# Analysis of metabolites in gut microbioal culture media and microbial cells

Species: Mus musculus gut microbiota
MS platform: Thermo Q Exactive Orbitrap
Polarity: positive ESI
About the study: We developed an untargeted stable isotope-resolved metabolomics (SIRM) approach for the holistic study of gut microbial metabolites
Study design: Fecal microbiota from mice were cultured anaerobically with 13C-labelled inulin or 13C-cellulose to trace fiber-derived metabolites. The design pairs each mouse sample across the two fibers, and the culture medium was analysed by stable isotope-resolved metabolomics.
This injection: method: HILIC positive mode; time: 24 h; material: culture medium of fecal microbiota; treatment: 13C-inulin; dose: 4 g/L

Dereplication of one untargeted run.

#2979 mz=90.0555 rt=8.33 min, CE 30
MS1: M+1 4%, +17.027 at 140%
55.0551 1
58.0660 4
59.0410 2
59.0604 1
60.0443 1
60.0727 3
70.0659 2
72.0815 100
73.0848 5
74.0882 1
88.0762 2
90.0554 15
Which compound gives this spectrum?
Unassigned.

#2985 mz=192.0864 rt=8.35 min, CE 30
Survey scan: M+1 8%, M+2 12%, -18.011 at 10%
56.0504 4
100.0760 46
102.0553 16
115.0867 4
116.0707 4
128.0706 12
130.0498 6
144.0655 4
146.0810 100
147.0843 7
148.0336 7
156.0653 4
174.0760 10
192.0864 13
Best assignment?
Likely formula C7H13NO5 ([M+H]+, ion C7H14NO5+). (p = 0.99).
Annotated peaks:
56.0504 = C3H6N+ (C4H8O5 lost)
100.0760 = C5H10NO+ (C2H4O4 lost)
102.0553 = C4H8NO2+ (C3H6O3 lost)
116.0707 = C5H10NO2+ (C2H4O3 lost)
128.0706 = C6H10NO2+ (CH2O2 + H2O lost)
130.0498 = C5H8NO3+ (C2H6O2 lost)
144.0655 = C6H10NO3+ (CH4O2 lost)
146.0810 = C6H12NO3+ (CH2O2 lost)
156.0653 = C7H10NO3+ (2 H2O lost)
174.0760 = C7H12NO4+ (H2O lost)
192.0864 = precursor
Ranked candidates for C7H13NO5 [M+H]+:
CC(NC(C(=O)O)C(C)O)C(=O)O (20%)
not listed (80%)

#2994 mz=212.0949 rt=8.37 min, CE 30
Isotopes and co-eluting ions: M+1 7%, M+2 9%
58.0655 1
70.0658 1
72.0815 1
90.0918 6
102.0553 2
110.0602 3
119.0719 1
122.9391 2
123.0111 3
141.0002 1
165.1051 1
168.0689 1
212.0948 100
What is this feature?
The ion is C7H18NO4S+. Class: Organic sulfonic acids and derivatives. (p = 0.99).
Annotated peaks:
58.0655 = C3H8N+ (C4H10O4S lost)
70.0658 = C4H8N+ (C3H10O4S lost)
72.0815 = C4H10N+ (C3H8O4S lost)
90.0918 = C4H12NO+ (C3H6O3S lost)
102.0553 = C4H8NO2+ (C3H10O2S lost)
110.0602 = C6H8NO+ (CH10O3S lost)
123.0111 = C3H7O3S+ (C4H11NO lost)
168.0689 = C5H14NO3S+ (C2H4O lost)
212.0948 = precursor

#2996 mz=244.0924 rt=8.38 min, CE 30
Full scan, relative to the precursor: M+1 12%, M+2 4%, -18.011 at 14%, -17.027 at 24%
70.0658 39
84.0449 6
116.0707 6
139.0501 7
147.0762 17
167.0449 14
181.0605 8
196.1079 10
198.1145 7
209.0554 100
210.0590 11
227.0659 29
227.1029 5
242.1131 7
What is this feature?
The ion is C9H14N3O5+. (p = 1.00).
Annotated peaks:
70.0658 = C4H8N+ (C5H6N2O5 lost)
84.0449 = C4H6NO+ (C5H8N2O4 lost)
116.0707 = C5H10NO2+ (C4H4N2O3 lost)
139.0501 = C6H7N2O2+ (C3H7NO3 lost)
147.0762 = C5H11N2O3+ (C4H3NO2 lost)
167.0449 = C7H7N2O3+ (C2H7NO2 lost)
181.0605 = C8H9N2O3+ (CH5NO2 lost)
209.0554 = C9H9N2O4+ (H2O + NH3 lost)
227.0659 = C9H11N2O5+ (NH3 lost)

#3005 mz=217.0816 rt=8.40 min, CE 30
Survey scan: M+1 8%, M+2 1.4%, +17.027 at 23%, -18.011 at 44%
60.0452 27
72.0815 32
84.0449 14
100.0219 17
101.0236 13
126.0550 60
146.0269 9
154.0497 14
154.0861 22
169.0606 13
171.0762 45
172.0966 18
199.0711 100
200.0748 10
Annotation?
Likely formula C8H12N2O5 ([M+H]+, ion C8H13N2O5+). Class: Carboxylic acids and derivatives. (p = 0.80).
Annotated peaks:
60.0452 = C2H6NO+ (C6H7NO4 lost)
72.0815 = C4H10N+ (C4H3NO5 lost)
84.0449 = C4H6NO+ (C4H7NO4 lost)
101.0236 = C4H5O3+ (C4H8N2O2 lost)
126.0550 = C6H8NO2+ (C2H5NO3 lost)
154.0497 = C7H8NO3+ (CH5NO2 lost)
169.0606 = C7H9N2O3+ (CH4O2 lost)
171.0762 = C7H11N2O3+ (CH2O2 lost)
199.0711 = C8H11N2O4+ (H2O lost)

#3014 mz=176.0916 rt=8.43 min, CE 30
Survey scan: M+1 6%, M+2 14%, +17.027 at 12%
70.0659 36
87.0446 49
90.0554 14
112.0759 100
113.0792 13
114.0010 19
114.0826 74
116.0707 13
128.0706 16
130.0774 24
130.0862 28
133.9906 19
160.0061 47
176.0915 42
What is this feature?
Likely formula C7H13NO4 ([M+H]+, ion C7H14NO4+). Class: Carboxylic acids and derivatives. (p = 0.97).
Annotated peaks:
70.0659 = C4H8N+ (C3H6O4 lost)
87.0446 = C4H7O2+ (C3H7NO2 lost)
90.0554 = C3H8NO2+ (C4H6O2 lost)
112.0759 = C6H10NO+ (CH2O2 + H2O lost)
116.0707 = C5H10NO2+ (C2H4O2 lost)
128.0706 = C6H10NO2+ (CH4O2 lost)
130.0862 = C6H12NO2+ (CH2O2 lost)
176.0915 = precursor

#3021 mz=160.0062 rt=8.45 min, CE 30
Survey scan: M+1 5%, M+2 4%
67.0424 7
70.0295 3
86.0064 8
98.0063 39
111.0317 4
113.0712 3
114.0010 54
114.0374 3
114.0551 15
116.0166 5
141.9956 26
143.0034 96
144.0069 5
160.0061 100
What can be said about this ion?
The ion is C5H6NO3S+. (p = 0.99).
Annotated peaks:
86.0064 = C3H4NS+ (C2H2O3 lost)
98.0063 = C4H4NS+ (CH2O3 lost)
114.0010 = C4H4NOS+ (CH2O2 lost)
116.0166 = C4H6NOS+ (CO2 lost)
141.9956 = C5H4NO2S+ (H2O lost)
143.0034 = C5H5NO2S+•
160.0061 = precursor

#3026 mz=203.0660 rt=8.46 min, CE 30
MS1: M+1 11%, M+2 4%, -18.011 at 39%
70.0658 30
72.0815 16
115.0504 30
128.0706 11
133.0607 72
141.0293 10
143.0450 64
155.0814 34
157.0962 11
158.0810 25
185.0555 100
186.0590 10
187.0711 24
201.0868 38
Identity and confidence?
The ion is C7H11N2O5+. Class: Carboxylic acids and derivatives. (p = 0.96).
Annotated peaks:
70.0658 = C4H8N+ (C3H3NO5 lost)
72.0815 = C4H10N+ (C3HNO5 lost)
115.0504 = C4H7N2O2+ (C3H4O3 lost)
128.0706 = C6H10NO2+ (CHNO3 lost)
133.0607 = C4H9N2O3+ (C3H2O2 lost)
141.0293 = C5H5N2O3+ (C2H6O2 lost)
143.0450 = C5H7N2O3+ (C2H4O2 lost)
185.0555 = C7H9N2O4+ (H2O lost)

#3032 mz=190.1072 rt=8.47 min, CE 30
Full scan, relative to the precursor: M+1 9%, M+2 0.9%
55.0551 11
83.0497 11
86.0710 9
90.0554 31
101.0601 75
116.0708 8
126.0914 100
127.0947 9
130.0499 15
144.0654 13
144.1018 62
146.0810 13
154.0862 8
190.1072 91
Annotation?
The ion is C8H16NO4+. Class: Carboxylic acids and derivatives. (p = 1.00).
Annotated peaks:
55.0551 = C4H7+ (C4H9NO4 lost)
83.0497 = C5H7O+ (C3H9NO3 lost)
90.0554 = C3H8NO2+ (C5H8O2 lost)
101.0601 = C5H9O2+ (C3H7NO2 lost)
116.0708 = C5H10NO2+ (C3H6O2 lost)
126.0914 = C7H12NO+ (CH2O2 + H2O lost)
130.0499 = C5H8NO3+ (C3H8O lost)
144.0654 = C6H10NO3+ (C2H6O lost)
144.1018 = C7H14NO2+ (CH2O2 lost)
146.0810 = C6H12NO3+ (C2H4O lost)
154.0862 = C8H12NO2+ (2 H2O lost)
190.1072 = precursor

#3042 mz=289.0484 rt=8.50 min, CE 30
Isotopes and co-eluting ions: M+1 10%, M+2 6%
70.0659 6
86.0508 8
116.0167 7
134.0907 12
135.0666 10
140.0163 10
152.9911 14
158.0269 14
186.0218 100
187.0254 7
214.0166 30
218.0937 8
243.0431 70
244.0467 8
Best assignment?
The ion is C10H13N2O6S+. Class: Carboxylic acids and derivatives. (p = 0.99).
Annotated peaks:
70.0659 = C4H8N+
116.0167 = C4H6NOS+ (C6H7NO5 lost)
140.0163 = C6H6NOS+ (C4H7NO5 lost)
158.0269 = C6H8NO2S+ (C4H5NO4 lost)
186.0218 = C7H8NO3S+ (C3H5NO3 lost)
214.0166 = C8H8NO4S+ (C2H5NO2 lost)
243.0431 = C9H11N2O4S+ (CH2O2 lost)

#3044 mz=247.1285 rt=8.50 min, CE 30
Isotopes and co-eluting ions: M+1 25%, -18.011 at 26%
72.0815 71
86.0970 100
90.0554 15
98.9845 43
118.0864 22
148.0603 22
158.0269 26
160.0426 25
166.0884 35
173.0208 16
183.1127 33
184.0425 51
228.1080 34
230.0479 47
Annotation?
Likely formula C10H18N2O5 ([M+H]+, ion C10H19N2O5+). Class: Carboxylic acids and derivatives. (p = 0.94).
Annotated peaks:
72.0815 = C4H10N+ (C6H9NO5 lost)
86.0970 = C5H12N+ (C5H7NO5 lost)
90.0554 = C3H8NO2+ (C7H11NO3 lost)
118.0864 = C5H12NO2+ (C5H7NO3 lost)
148.0603 = C5H10NO4+ (C5H9NO lost)
183.1127 = C9H15N2O2+ (CH2O2 + H2O lost)

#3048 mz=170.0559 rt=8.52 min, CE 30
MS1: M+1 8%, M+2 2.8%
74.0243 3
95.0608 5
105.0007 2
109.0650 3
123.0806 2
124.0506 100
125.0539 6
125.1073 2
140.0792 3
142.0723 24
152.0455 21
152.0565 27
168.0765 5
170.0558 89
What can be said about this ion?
Likely formula C6H7N3O3 ([M+H]+, ion C6H8N3O3+). (p = 0.92).
Annotated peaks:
95.0608 = C5H7N2+ (CHNO3 lost)
124.0506 = C5H6N3O+ (CH2O2 lost)
152.0455 = C6H6N3O2+ (H2O lost)
170.0558 = precursor

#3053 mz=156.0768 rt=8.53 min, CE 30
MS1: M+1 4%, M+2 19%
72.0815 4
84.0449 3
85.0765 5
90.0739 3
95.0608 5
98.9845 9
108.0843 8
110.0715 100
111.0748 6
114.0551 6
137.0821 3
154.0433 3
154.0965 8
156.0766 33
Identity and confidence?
The ion is C6H10N3O2+. Possibly formed in the source. (p = 1.00).
Annotated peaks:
72.0815 = C4H10N+ (C2N2O2 lost)
85.0765 = C4H9N2+ (C2HNO2 lost)
95.0608 = C5H7N2+ (CH3NO2 lost)
110.0715 = C5H8N3+ (CH2O2 lost)
114.0551 = C5H8NO2+ (CH2N2 lost)
156.0766 = precursor

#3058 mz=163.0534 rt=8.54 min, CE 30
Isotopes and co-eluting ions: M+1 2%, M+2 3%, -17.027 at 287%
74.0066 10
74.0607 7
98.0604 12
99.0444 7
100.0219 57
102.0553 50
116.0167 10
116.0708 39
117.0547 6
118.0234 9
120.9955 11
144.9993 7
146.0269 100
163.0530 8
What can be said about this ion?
The ion is C5H11N2O2S+. Class: Carboxylic acids and derivatives. (p = 0.99).
Annotated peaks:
74.0066 = C2H4NS+ (C3H7NO2 lost)
74.0607 = C3H8NO+ (C2H3NOS lost)
98.0604 = C5H8NO+ (H3NOS lost)
99.0444 = C5H7O2+ (H4N2S lost)
100.0219 = C4H6NS+ (CH5NO2 lost)
102.0553 = C4H8NO2+ (CH3NS lost)
116.0167 = C4H6NOS+ (CH5NO lost)
116.0708 = C5H10NO2+ (HNS lost)
146.0269 = C5H8NO2S+ (NH3 lost)
163.0530 = precursor
Ranked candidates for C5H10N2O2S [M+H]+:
2-amino-3-(2-iminoethylsulfanyl)propanoic acid, N=CCSCC(N)C(=O)O (15%)
NCC1NC(C(=O)O)CS1 (in silico) (5%)
not listed (80%)

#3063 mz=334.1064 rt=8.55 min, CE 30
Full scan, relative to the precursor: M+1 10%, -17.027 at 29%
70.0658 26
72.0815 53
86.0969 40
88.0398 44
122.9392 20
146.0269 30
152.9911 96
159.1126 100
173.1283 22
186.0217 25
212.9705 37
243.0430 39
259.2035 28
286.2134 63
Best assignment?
The ion is C12H20N3O6S+. This ion alone may not settle the call. (p = 0.91).
Annotated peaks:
70.0658 = C4H8N+
72.0815 = C4H10N+
86.0969 = C5H12N+
88.0398 = C3H6NO2+
146.0269 = C5H8NO2S+ (C7H12N2O4 lost)
159.1126 = C7H15N2O2+ (C5H5NO4S lost)
173.1283 = C8H17N2O2+ (C4H3NO4S lost)
186.0217 = C7H8NO3S+ (C5H12N2O3 lost)
243.0430 = C9H11N2O4S+ (C3H9NO2 lost)

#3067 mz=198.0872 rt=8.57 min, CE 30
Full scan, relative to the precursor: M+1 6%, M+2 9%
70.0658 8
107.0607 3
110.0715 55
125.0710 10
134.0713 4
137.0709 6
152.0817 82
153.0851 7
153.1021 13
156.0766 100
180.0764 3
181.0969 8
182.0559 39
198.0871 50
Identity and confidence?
[M+H]+ of C8H11N3O3. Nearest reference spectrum N-Acetylhistidine, CC(=O)NC(Cc1cnc[nH]1)C(=O)O; the fit is partial, so an isomer is as likely.
Annotated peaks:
110.0715 = C5H8N3+ (C3H4O3 lost)
134.0713 = C7H8N3+ (CH2O2 + H2O lost)
152.0817 = C7H10N3O+ (CH2O2 lost)
156.0766 = C6H10N3O2+ (C2H2O lost)
180.0764 = C8H10N3O2+ (H2O lost)
198.0871 = precursor

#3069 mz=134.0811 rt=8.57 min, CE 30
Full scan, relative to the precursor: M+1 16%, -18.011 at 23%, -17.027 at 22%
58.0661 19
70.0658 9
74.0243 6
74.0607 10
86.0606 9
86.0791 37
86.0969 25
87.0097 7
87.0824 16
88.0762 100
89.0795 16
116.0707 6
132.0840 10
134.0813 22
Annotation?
The ion is C5H12NO3+. This ion alone may not settle the call. (p = 0.94)

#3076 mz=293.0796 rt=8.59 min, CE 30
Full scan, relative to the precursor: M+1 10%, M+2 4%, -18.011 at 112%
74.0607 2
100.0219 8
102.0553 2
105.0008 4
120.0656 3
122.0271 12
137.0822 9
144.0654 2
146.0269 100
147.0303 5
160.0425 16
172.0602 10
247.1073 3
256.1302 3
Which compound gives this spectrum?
Likely formula C10H16N2O6S ([M+H]+, ion C10H17N2O6S+). (p = 0.94).
Annotated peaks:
100.0219 = C4H6NS+ (C6H11NO6 lost)
122.0271 = C3H8NO2S+ (C7H9NO4 lost)
146.0269 = C5H8NO2S+ (C5H9NO4 lost)
160.0425 = C6H10NO2S+ (C4H7NO4 lost)
172.0602 = C7H10NO4+ (C3H7NO2S lost)

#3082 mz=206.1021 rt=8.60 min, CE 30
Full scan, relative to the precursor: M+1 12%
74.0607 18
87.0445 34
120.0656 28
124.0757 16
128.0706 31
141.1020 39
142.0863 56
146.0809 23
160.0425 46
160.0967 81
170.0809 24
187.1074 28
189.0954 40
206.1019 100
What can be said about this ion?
Likely formula C8H15NO5 ([M+H]+, ion C8H16NO5+). Class: Carboxylic acids and derivatives. (p = 0.95).
Annotated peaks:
74.0607 = C3H8NO+ (C5H8O4 lost)
87.0445 = C4H7O2+ (C4H9NO3 lost)
120.0656 = C4H10NO3+ (C4H6O2 lost)
124.0757 = C7H10NO+ (CH6O4 lost)
128.0706 = C6H10NO2+ (C2H6O3 lost)
142.0863 = C7H12NO2+ (CH2O2 + H2O lost)
146.0809 = C6H12NO3+ (C2H4O2 lost)
160.0967 = C7H14NO3+ (CH2O2 lost)
170.0809 = C8H12NO3+ (2 H2O lost)
206.1019 = precursor

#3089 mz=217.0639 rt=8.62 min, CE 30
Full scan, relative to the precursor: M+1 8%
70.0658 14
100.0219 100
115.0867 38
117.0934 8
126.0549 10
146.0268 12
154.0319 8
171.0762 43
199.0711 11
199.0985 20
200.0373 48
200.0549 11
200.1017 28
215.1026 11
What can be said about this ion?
Tentative composition C8H13N2O3S+. (p = 0.88).
Annotated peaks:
70.0658 = C4H8N+ (C4H5NO3S lost)
100.0219 = C4H6NS+ (C4H7NO3 lost)
115.0867 = C5H11N2O+ (C3H2O2S lost)
126.0549 = C6H8NO2+ (C2H5NOS lost)
146.0268 = C5H8NO2S+ (C3H5NO lost)
154.0319 = C7H8NOS+ (CH5NO2 lost)
171.0762 = C7H11N2O3+ (CH2S lost)
200.0373 = C8H10NO3S+ (NH3 lost)

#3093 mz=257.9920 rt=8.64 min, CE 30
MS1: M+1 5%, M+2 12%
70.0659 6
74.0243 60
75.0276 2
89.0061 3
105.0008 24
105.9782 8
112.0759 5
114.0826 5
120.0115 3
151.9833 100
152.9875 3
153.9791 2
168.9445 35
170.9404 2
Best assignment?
Likely formula C6H11NO4S3 ([M+H]+, ion C6H12NO4S3+). (p = 0.96).
Annotated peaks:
70.0659 = C4H8N+ (C2H4O4S3 lost)
74.0243 = C2H4NO2+ (C4H8O2S3 lost)
105.0008 = C3H5O2S+ (C3H7NO2S2 lost)
105.9782 = C2H4NS2+ (C4H8O4S lost)
112.0759 = C6H10NO+ (H2O3S3 lost)
151.9833 = C3H6NO2S2+ (C3H6O2S lost)
168.9445 = C3H5O2S3+ (C3H7NO2 lost)
Ranked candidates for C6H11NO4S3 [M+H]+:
NC(CSSSCCC(=O)O)C(=O)O (in silico) (13%)
not listed (87%)

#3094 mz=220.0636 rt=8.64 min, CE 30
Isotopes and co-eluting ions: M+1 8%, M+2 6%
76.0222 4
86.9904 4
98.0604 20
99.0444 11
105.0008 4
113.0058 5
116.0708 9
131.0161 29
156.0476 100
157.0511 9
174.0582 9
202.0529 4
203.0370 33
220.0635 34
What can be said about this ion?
Likely formula C8H13NO4S ([M+H]+, ion C8H14NO4S+). Class: Carboxylic acids and derivatives. (p = 0.90).
Annotated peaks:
76.0222 = C2H6NS+ (C6H8O4 lost)
86.9904 = C3H3OS+ (C5H11NO3 lost)
98.0604 = C5H8NO+ (C3H6O3S lost)
99.0444 = C5H7O2+ (C3H7NO2S lost)
105.0008 = C3H5O2S+ (C5H9NO2 lost)
113.0058 = C5H5OS+ (C3H9NO3 lost)
116.0708 = C5H10NO2+ (C3H4O2S lost)
131.0161 = C5H7O2S+ (C3H7NO2 lost)
156.0476 = C7H10NOS+ (CH2O2 + H2O lost)
174.0582 = C7H12NO2S+ (CH2O2 lost)
203.0370 = C8H11O4S+ (NH3 lost)
220.0635 = precursor
Ranked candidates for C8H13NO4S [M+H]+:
O=C(O)CCCC1NC(C(=O)O)CS1 (in silico) (13%)
not listed (87%)

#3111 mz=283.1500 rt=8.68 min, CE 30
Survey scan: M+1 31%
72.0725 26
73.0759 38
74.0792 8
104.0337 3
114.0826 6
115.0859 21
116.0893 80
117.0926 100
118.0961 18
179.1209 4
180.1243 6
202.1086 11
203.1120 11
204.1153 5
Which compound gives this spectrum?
No annotation.

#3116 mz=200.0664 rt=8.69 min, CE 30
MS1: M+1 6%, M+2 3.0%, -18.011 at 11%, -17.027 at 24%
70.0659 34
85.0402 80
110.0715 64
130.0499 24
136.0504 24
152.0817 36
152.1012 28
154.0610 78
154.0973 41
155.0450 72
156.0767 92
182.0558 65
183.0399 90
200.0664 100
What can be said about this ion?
Likely formula C7H9N3O4 ([M+H]+, ion C7H10N3O4+). (p = 0.85).
Annotated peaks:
70.0659 = C4H8N+ (C3H2N2O4 lost)
85.0402 = C3H5N2O+ (C4H5NO3 lost)
110.0715 = C5H8N3+ (C2H2O4 lost)
130.0499 = C5H8NO3+ (C2H2N2O lost)
136.0504 = C6H6N3O+ (CH2O2 + H2O lost)
154.0610 = C6H8N3O2+ (CH2O2 lost)
155.0450 = C6H7N2O3+ (CH3NO lost)
156.0767 = C6H10N3O2+ (CO2 lost)
182.0558 = C7H8N3O3+ (H2O lost)
183.0399 = C7H7N2O4+ (NH3 lost)
200.0664 = precursor

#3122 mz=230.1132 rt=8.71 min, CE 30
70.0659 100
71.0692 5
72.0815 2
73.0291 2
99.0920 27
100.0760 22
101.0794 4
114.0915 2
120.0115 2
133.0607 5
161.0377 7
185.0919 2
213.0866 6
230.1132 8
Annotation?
Likely formula C9H15N3O4 ([M+H]+, ion C9H16N3O4+). (p = 0.99).
Annotated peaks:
70.0659 = C4H8N+ (C5H8N2O4 lost)
99.0920 = C5H11N2+ (C4H5NO4 lost)
100.0760 = C5H10NO+ (C4H6N2O3 lost)
133.0607 = C4H9N2O3+ (C5H7NO lost)
213.0866 = C9H13N2O4+ (NH3 lost)
230.1132 = precursor
Ranked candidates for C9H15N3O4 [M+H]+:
prolylasparagine, NC(=O)CC(NC(=O)C1CCCN1)C(=O)O (43%)
Pro-Gly-Gly, O=C(O)CNC(=O)CNC(=O)C1CCCN1 (4%)
not listed (53%)

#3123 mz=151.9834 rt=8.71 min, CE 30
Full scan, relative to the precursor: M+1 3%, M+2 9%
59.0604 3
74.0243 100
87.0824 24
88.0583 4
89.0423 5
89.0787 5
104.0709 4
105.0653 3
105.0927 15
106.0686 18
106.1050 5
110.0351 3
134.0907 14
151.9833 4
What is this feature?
Unknown.

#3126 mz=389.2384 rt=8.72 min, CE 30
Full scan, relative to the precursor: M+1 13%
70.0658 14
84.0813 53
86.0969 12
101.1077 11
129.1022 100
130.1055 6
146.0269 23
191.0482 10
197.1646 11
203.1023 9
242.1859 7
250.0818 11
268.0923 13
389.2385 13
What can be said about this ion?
Likely formula C17H32N4O6 ([M+H]+, ion C17H33N4O6+). Class: Polypeptides. (p = 0.97).
Annotated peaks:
70.0658 = C4H8N+
84.0813 = C5H10N+
86.0969 = C5H12N+
101.1077 = C5H13N2+
129.1022 = C6H13N2O+
197.1646 = C11H21N2O+ (C6H12N2O5 lost)
203.1023 = C8H15N2O4+ (C9H18N2O2 lost)
242.1859 = C12H24N3O2+ (C5H9NO4 lost)
389.2385 = precursor

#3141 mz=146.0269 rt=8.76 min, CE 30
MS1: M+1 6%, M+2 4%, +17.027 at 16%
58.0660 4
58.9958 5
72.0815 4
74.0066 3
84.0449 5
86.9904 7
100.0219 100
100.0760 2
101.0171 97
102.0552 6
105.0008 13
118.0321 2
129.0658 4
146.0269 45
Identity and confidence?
The ion is C5H8NO2S+. Class: Carboxylic acids and derivatives. Possibly formed in the source. (p = 1.00).
Annotated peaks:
58.0660 = C3H8N+ (C2O2S lost)
58.9958 = C2H3S+ (C3H5NO2 lost)
84.0449 = C4H6NO+ (CH2OS lost)
86.9904 = C3H3OS+ (C2H5NO lost)
100.0219 = C4H6NS+ (CH2O2 lost)
102.0552 = C4H8NO2+ (CS lost)
105.0008 = C3H5O2S+ (C2H3N lost)
146.0269 = precursor

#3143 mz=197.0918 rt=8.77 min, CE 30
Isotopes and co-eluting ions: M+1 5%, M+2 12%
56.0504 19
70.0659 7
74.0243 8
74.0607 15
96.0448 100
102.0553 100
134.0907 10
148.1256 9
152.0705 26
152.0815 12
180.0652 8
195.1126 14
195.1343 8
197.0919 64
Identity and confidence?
The ion is C9H13N2O3+. (p = 0.98).
Annotated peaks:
56.0504 = C3H6N+ (C6H7NO3 lost)
70.0659 = C4H8N+ (C5H5NO3 lost)
74.0243 = C2H4NO2+ (C7H9NO lost)
74.0607 = C3H8NO+ (C6H5NO2 lost)
96.0448 = C5H6NO+ (C4H7NO2 lost)
102.0553 = C4H8NO2+ (C5H5NO lost)
152.0705 = C8H10NO2+ (CH3NO lost)
180.0652 = C9H10NO3+ (NH3 lost)
197.0919 = precursor

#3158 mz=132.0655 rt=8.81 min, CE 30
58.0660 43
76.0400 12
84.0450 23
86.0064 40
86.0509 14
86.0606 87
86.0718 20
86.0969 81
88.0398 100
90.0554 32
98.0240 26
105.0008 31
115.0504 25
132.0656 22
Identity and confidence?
Likely formula C5H9NO3 ([M+H]+, ion C5H10NO3+). (p = 0.94).
Annotated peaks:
58.0660 = C3H8N+ (C2H2O3 lost)
76.0400 = C2H6NO2+ (C3H4O lost)
84.0450 = C4H6NO+ (CH4O2 lost)
86.0606 = C4H8NO+ (CH2O2 lost)
88.0398 = C3H6NO2+ (C2H4O lost)
90.0554 = C3H8NO2+ (C2H2O lost)
98.0240 = C4H4NO2+ (CH6O lost)
132.0656 = precursor

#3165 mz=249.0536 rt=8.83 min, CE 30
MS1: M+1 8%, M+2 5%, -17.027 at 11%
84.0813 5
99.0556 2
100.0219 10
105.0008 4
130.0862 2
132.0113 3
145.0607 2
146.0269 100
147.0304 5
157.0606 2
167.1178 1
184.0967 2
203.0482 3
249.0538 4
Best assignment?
Likely formula C8H12N2O5S ([M+H]+, ion C8H13N2O5S+). Class: Carboxylic acids and derivatives. (p = 1.00).
Annotated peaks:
84.0813 = C5H10N+ (C3H3NO5S lost)
100.0219 = C4H6NS+ (C4H7NO5 lost)
146.0269 = C5H8NO2S+ (C3H5NO3 lost)
249.0538 = precursor
Ranked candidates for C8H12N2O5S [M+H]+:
CC1(C(=O)NCC(=O)O)NC(C(=O)O)CS1 (in silico) (16%)
O=C(O)CNC(=O)C1CSCC(C(=O)O)N1 (in silico) (3%)
not listed (81%)

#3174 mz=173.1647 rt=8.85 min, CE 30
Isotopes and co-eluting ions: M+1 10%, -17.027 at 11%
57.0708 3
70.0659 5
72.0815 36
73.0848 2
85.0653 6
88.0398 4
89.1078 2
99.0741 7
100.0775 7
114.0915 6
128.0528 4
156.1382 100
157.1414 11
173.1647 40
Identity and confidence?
Likely formula C9H20N2O ([M+H]+, ion C9H21N2O+). (p = 0.99).
Annotated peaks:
70.0659 = C4H8N+ (C5H13NO lost)
72.0815 = C4H10N+ (C5H11NO lost)
85.0653 = C5H9O+ (C4H12N2 lost)
114.0915 = C6H12NO+ (C3H9N lost)
156.1382 = C9H18NO+ (NH3 lost)
173.1647 = precursor

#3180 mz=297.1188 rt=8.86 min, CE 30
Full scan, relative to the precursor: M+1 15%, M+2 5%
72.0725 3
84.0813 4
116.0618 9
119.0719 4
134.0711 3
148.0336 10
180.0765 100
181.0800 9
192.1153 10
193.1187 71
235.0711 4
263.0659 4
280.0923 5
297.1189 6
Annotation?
Tentative composition C12H17N4O5+. (p = 0.63).
Annotated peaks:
180.0765 = C8H10N3O2+ (C4H7NO3 lost)
280.0923 = C12H14N3O5+ (NH3 lost)
297.1189 = precursor
